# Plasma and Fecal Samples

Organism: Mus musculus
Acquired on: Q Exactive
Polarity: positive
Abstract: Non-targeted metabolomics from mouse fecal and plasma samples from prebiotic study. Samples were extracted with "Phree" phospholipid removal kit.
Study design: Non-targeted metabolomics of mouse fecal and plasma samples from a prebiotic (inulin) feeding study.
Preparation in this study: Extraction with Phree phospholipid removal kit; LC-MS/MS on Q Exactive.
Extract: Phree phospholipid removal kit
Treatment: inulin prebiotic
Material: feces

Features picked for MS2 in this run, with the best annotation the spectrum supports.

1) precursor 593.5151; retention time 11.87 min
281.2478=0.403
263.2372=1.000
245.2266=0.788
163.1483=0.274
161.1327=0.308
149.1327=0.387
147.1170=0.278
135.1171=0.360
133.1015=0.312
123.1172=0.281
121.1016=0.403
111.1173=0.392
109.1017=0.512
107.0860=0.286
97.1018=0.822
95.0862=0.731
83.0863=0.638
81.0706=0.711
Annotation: Composition C37H69O5+; not identified further. Class: Glycerolipids. Confidence 0.98.
Peak assignments: m/z 281.2478 C18H33O2+; m/z 263.2372 C18H31O+; m/z 245.2266 C18H29+; m/z 163.1483 C12H19+; m/z 161.1327 C12H17+; m/z 149.1327 C11H17+; m/z 147.1170 C11H15+; m/z 135.1171 C10H15+; m/z 133.1015 C10H13+; m/z 123.1172 C9H15+; m/z 121.1016 C9H13+; m/z 111.1173 C8H15+; m/z 109.1017 C8H13+; m/z 107.0860 C8H11+; m/z 97.1018 C7H13+; m/z 95.0862 C7H11+; m/z 83.0863 C6H11+; m/z 81.0706 C6H9+

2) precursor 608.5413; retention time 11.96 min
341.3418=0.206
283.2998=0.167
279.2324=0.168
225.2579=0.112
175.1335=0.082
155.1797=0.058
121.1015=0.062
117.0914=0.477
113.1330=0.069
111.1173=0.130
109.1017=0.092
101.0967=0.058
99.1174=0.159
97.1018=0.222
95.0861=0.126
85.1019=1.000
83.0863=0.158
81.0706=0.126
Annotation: Formula only (level 4): ion C41H70NO2+; adduct uncertain.
Peak assignments: m/z 341.3418 C22H45O2+; m/z 283.2998 C19H39O+; m/z 279.2324 C18H31O2+; m/z 225.2579 C16H33+; m/z 155.1797 C11H23+; m/z 121.1015 C9H13+; m/z 117.0914 C6H13O2+; m/z 113.1330 C8H17+; m/z 111.1173 C8H15+; m/z 109.1017 C8H13+; m/z 101.0967 C6H13O+; m/z 99.1174 C7H15+; m/z 97.1018 C7H13+; m/z 95.0861 C7H11+; m/z 85.1019 C6H13+; m/z 83.0863 C6H11+; m/z 81.0706 C6H9+

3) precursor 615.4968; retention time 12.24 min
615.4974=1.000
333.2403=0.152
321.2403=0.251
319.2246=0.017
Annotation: C37H68NaO5+; most likely C37H68O5 as [M+Na]+. No structure assigned. Class: Fatty Acyls. Confidence 0.95.
Peak assignments: m/z 615.4974 precursor; m/z 333.2403 C19H34NaO3+; m/z 321.2403 C18H34NaO3+; m/z 319.2246 C18H32NaO3+
Chance of each structure for C37H68O5 [M+Na]+: CCCCCCC(O)CC=CCCCCCCCC(=O)OC(CC=CCCCCCCCC(=O)OC)CCCCCC: 0.11; something else: 0.89

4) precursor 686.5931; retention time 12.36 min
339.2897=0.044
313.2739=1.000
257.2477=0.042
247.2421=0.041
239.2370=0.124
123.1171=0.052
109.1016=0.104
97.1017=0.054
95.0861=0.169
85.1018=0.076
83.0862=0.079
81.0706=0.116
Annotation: Tentative composition C40H80NO7+. Confidence 0.85.
Peak assignments: m/z 339.2897 C21H39O3+; m/z 313.2739 C19H37O3+; m/z 257.2477 C16H33O2+; m/z 247.2421 C18H31+; m/z 239.2370 C16H31O+; m/z 123.1171 C9H15+; m/z 109.1016 C8H13+; m/z 97.1017 C7H13+; m/z 95.0861 C7H11+; m/z 85.1018 C6H13+; m/z 83.0862 C6H11+; m/z 81.0706 C6H9+

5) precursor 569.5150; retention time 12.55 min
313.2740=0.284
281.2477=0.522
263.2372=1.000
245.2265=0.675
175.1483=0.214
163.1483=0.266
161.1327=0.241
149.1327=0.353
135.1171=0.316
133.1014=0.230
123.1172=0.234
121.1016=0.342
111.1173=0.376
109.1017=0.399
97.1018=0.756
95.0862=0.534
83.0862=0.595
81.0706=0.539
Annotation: C35H69O5+; most likely C35H68O5 as [M+H]+. No structure assigned. Confidence 0.74.
Peak assignments: m/z 313.2740 C19H37O3+; m/z 281.2477 C18H33O2+; m/z 263.2372 C18H31O+; m/z 245.2265 C18H29+; m/z 175.1483 C13H19+; m/z 163.1483 C12H19+; m/z 161.1327 C12H17+; m/z 149.1327 C11H17+; m/z 135.1171 C10H15+; m/z 133.1014 C10H13+; m/z 123.1172 C9H15+; m/z 121.1016 C9H13+; m/z 111.1173 C8H15+; m/z 109.1017 C8H13+; m/z 97.1018 C7H13+; m/z 95.0862 C7H11+; m/z 83.0862 C6H11+; m/z 81.0706 C6H9+
